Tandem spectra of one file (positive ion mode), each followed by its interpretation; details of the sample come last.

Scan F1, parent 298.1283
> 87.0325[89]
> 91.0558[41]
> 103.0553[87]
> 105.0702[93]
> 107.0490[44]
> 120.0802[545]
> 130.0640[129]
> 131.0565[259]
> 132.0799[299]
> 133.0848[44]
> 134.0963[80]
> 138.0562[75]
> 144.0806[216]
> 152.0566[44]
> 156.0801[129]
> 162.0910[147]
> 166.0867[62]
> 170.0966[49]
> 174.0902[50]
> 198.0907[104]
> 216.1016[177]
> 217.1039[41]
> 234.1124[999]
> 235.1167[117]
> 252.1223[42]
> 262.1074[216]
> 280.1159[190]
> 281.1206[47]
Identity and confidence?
C14H20NO6+; most likely C14H19NO6 as [M+H]+. No structure assigned. Class: Carboxylic acids and derivatives. Observed at 0.5 min.
Possible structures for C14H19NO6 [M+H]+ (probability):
- 0.28 O=C(O)C(Cc1ccccc1)NCC1(O)OCC(O)C1O
- 0.05 O=CC(NC(Cc1ccccc1)C(=O)O)C(O)C(O)CO (in silico)
- 0.03 O=C(O)C(Cc1ccccc1)N=CC(O)C(O)C(O)CO (in silico)
- 0.64 something else
Peak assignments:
- 262.1074 C14H16NO4+
- 252.1223 C13H18NO4+
- 234.1124 C13H16NO3+
- 216.1016 C13H14NO2+
- 198.0907 C13H12NO+
- 174.0902 C11H12NO+
- 170.0966 C12H12N+
- 166.0867 C9H12NO2+
- 162.0910 C10H12NO+
- 156.0801 C11H10N+
- 144.0806 C10H10N+
- 134.0963 C9H12N+
- 132.0799 C9H10N+
- 120.0802 C8H10N+
- 107.0490 C7H7O+
- 105.0702 C8H9+

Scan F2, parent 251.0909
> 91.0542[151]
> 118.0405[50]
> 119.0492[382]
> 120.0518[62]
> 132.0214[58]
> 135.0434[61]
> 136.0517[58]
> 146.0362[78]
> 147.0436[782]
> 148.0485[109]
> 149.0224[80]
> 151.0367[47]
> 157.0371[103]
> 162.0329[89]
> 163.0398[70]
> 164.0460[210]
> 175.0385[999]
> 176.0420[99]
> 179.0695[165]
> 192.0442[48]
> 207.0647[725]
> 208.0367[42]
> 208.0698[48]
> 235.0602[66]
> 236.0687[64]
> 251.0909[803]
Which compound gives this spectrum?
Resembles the [M+H]+ spectrum of Sinapic acid (COc1cc(C=CC(=O)O)cc(OC)c1O, m/z 225.0757); the precursor differs by +C2H2. So [M+H]+ of C13H14O5. Likely change: C2H2 more (two carbons and a double bond). The scaffold is a hypothesis. Observed at 3.1 min.
Peak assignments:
- 251.0909 precursor
- 207.0647 C11H11O4+
- 179.0695 C10H11O3+
- 175.0385 C10H7O3+
- 164.0460 C9H8O3+•
- 149.0224 C8H5O3+
- 147.0436 C9H7O2+
- 135.0434 C8H7O2+
- 119.0492 C8H7O+

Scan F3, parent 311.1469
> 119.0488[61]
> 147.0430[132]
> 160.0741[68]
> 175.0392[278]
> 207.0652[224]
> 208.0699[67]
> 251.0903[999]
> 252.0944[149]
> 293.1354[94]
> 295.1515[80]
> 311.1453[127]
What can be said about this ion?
Not annotated. Observed at 3.3 min.

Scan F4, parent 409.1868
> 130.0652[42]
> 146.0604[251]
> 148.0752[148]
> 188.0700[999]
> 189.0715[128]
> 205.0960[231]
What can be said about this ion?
Composition C22H25N4O4+; not identified further. Observed at 0.9 min.
Possible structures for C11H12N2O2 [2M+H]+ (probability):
- 0.30 Tryptophan, NC(Cc1c[nH]c2ccccc12)C(=O)O
- 0.70 something else
Peak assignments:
- 205.0960 C11H13N2O2+
- 188.0700 C11H10NO2+
- 148.0752 C9H10NO+
- 146.0604 C9H8NO+
- 130.0652 C9H8N+

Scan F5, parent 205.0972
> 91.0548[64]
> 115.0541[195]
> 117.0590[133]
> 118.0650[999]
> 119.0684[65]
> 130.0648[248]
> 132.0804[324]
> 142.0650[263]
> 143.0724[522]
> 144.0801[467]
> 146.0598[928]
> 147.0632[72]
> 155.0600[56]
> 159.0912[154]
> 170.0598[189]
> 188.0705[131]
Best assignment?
Tryptophan, C11H12N2O2, [M+H]+, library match (level 2). SMILES NC(Cc1c[nH]c2ccccc12)C(=O)O. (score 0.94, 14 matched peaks). Observed at 0.9 min.
Peak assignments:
- 188.0705 C11H10NO2+
- 170.0598 C11H8NO+
- 159.0912 C10H11N2+ tryptophan immonium
- 146.0598 C9H8NO+
- 144.0801 C10H10N+
- 143.0724 C10H9N+•
- 142.0650 C10H8N+
- 132.0804 C9H10N+ (*Cc1c[nH]c2ccccc12)
- 130.0648 C9H8N+ indolylmethyl (quinolinium)
- 118.0650 C8H8N+ (*c1c[nH]c2ccccc12)
- 115.0541 C9H7+
- 91.0548 C7H7+

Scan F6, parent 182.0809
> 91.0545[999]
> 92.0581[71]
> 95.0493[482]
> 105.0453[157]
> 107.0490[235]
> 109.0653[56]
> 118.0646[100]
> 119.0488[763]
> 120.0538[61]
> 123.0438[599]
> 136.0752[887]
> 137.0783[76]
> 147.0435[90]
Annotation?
C9H11NO3, seen as [M+H]+. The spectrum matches Tyrosine, O=C(O)C(N)Cc1ccc(O)cc1 (MSI level 2). Observed at 0.4 min.
Peak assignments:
- 147.0435 C9H7O2+
- 136.0752 C8H10NO+ tyrosine immonium
- 123.0438 C7H7O2+
- 119.0488 C8H7O+
- 118.0646 C8H8N+
- 109.0653 C7H9O+ (*Cc1ccc(O)cc1)
- 107.0490 C7H7O+ hydroxybenzyl
- 95.0493 C6H7O+ (*c1ccc(O)cc1)
- 91.0545 C7H7+ benzyl/tropylium

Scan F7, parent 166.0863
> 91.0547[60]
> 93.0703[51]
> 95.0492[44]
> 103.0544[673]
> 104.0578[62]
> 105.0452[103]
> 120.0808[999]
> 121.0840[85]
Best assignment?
[M+H]+, C9H11NO2, NC(Cc1ccccc1)C(=O)O, Phenylalanine [level 2]. Compound class: Carboxylic acids and derivatives. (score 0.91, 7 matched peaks). Observed at 0.5 min.
Peak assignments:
- 120.0808 C8H10N+ phenylalanine immonium
- 103.0544 C8H7+
- 95.0492 C6H7O+
- 93.0703 C7H9+ (*Cc1ccccc1)
- 91.0547 C7H7+ benzyl/tropylium

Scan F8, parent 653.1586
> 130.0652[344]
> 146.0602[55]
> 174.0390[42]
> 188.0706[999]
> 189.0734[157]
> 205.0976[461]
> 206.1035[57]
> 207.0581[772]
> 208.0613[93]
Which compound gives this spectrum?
No confident match or formula. Observed at 0.8 min.

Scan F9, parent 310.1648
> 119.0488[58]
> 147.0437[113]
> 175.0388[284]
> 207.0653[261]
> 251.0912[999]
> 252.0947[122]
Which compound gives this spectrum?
Sinapine, C16H24NO5, [M]+, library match (level 2). SMILES C(=O)(C=Cc1cc(OC)c(O)c(OC)c1)OCC[N+](C)(C)C. Belongs to Phenylpropanoids and polyketides / Cinnamic acids and derivatives. Observed at 3.0 min.
Peak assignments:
- 251.0912 C13H15O5+ (*CCOC(=O)C=Cc1cc(OC)c(O)c(OC)c1)
- 207.0653 C11H11O4+ (*C(=O)C=Cc1cc(OC)c(O)c(OC)c1)
- 147.0437 C9H7O2+ coumaroyl acylium
- 119.0488 C8H7O+

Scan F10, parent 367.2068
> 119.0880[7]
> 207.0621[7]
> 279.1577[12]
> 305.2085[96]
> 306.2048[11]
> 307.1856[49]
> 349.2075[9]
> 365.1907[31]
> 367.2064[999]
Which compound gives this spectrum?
No annotation. Observed at 4.4 min.

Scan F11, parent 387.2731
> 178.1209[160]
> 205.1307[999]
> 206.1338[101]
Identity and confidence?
Composition C20H36N4NaO2+; not identified further. Observed at 4.1 min.
Peak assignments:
- 205.1307 C10H18N2NaO+

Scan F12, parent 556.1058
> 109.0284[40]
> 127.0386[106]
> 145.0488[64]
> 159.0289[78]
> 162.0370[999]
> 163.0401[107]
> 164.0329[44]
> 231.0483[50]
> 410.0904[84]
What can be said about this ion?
Unknown. Observed at 3.4 min.

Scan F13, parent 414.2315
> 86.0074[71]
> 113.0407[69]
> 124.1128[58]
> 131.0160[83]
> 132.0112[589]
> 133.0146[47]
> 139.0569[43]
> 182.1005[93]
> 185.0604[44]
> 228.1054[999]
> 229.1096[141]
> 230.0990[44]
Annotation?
No confident match or formula. Observed at 5.0 min.

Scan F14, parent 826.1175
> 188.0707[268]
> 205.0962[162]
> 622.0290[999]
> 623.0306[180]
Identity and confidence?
No annotation. Observed at 0.9 min.

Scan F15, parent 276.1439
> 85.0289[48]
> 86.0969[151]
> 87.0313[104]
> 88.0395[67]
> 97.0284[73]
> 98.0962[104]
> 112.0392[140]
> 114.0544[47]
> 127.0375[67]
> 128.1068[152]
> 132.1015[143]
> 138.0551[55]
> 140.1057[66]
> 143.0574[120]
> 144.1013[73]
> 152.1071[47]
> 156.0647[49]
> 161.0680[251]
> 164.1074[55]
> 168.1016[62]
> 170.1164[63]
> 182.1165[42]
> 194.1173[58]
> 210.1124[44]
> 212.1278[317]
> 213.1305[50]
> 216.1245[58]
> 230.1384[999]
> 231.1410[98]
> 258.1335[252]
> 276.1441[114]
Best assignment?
Composition C12H22NO6+; not identified further. Class: Carboxylic acids and derivatives. Observed at 0.4 min.
Peak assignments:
- 276.1441 precursor
- 258.1335 C12H20NO5+
- 230.1384 C11H20NO4+
- 212.1278 C11H18NO3+
- 210.1124 C11H16NO3+
- 194.1173 C11H16NO2+
- 182.1165 C10H16NO2+
- 170.1164 C9H16NO2+
- 168.1016 C9H14NO2+
- 164.1074 C10H14NO+
- 156.0647 C7H10NO3+
- 152.1071 C9H14NO+
- 144.1013 C7H14NO2+
- 138.0551 C7H8NO2+
- 132.1015 C6H14NO2+
- 128.1068 C7H14NO+
- 114.0544 C5H8NO2+
- 112.0392 C5H6NO2+
- 98.0962 C6H12N+
- 97.0284 C5H5O2+
- 88.0395 C3H6NO2+
- 86.0969 C5H12N+
- 85.0289 C4H5O2+

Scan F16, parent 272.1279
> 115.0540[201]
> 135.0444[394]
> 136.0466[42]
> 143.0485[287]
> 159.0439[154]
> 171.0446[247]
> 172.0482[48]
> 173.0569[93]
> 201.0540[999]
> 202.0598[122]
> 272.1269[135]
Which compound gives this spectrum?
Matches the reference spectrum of Piperyline. Formula C16H17NO3, ion [M+H]+, structure O=C(C=CC=Cc1ccc2c(c1)OCO2)N1CCCC1. (Organoheterocyclic compounds > Benzodioxoles). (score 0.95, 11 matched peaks). Observed at 5.6 min.
Peak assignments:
- 272.1269 precursor
- 201.0540 C12H9O3+ (*C(=O)C=CC=Cc1ccc2c(c1)OCO2)
- 171.0446 C11H7O2+
- 159.0439 C10H7O2+
- 143.0485 C10H7O+
- 135.0444 C8H7O2+
- 115.0540 C9H7+

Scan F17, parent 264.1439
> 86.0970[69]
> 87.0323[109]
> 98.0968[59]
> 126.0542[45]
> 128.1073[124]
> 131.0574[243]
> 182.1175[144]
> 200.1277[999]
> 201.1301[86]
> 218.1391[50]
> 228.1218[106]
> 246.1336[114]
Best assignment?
Level 3: related to the [M+H]+ ion of a known compound, CC(C)(C)C(N)C(=O)OCC(=O)C(O)C(O)C(O)CO, with -CH2O (-30.0106 Da). Ion C11H22NO6+, neutral C11H21NO6. The link is tentative. Observed at 0.4 min.
Peak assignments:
- 246.1336 C11H20NO5+
- 228.1218 C11H18NO4+
- 218.1391 C10H20NO4+
- 200.1277 C10H18NO3+
- 182.1175 C10H16NO2+
- 128.1073 C7H14NO+
- 126.0542 C6H8NO2+
- 98.0968 C6H12N+
- 86.0970 C5H12N+

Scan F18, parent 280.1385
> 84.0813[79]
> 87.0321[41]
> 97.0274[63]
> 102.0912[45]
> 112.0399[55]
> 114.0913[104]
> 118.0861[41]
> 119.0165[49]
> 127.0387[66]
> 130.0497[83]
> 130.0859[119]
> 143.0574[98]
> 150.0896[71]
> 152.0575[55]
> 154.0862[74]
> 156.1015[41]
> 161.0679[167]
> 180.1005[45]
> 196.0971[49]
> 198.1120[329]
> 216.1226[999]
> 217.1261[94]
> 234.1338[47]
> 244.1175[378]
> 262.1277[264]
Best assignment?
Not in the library, but it fragments like a known compound (CC(C)(C)C(N)C(=O)OCC(=O)C(O)C(O)C(O)CO) offset by -14.0157 = -CH2. Likely C11H21NO7, observed as [M+H]+. The scaffold is a hypothesis. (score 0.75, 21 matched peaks). Observed at 0.3 min.
Peak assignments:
- 262.1277 C11H20NO6+
- 244.1175 C11H18NO5+
- 234.1338 C10H20NO5+
- 216.1226 C10H18NO4+
- 198.1120 C10H16NO3+
- 196.0971 C10H14NO3+
- 156.1015 C8H14NO2+
- 154.0862 C8H12NO2+
- 130.0859 C6H12NO2+
- 118.0861 C5H12NO2+
- 114.0913 C6H12NO+
- 102.0912 C5H12NO+
- 97.0274 C5H5O2+
- 84.0813 C5H10N+

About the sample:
Source given for the study: food metagenome
Instrument: maXis
Study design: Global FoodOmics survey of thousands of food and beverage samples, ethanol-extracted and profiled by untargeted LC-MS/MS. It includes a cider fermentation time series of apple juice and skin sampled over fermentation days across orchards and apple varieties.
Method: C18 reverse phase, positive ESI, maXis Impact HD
Material: food
Extract: ethanol-water
Data set: GFOP - Food - Plate1-26;28
Tags: Food, Global FoodOmics, GFOP, Beverage
